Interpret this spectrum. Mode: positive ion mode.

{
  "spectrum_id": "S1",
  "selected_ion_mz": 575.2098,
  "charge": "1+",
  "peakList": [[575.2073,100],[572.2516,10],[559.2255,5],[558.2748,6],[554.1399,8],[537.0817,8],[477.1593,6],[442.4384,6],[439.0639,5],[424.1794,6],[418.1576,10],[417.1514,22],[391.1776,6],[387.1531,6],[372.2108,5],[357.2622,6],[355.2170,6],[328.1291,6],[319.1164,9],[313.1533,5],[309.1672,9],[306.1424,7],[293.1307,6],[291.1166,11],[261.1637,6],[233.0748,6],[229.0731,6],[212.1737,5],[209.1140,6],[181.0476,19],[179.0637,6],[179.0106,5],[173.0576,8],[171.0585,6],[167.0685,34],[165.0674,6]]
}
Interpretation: Composition C27H36NaO12+; not identified further. Retention time: 155 s.
Peaks:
  575.2073 C27H36NaO12+ precursor
  417.1514 C20H26NaO8+
  328.1291 C19H20O5+•
  319.1164 C17H19O6+
  309.1672 C15H26NaO5+
  306.1424 C15H23NaO5+•
  291.1166 C23H15+
  261.1637 C20H21+
  209.1140 C10H18NaO3+
  181.0476 C7H10NaO4+
  173.0576 C9H10NaO2+
  167.0685 C7H12NaO3+
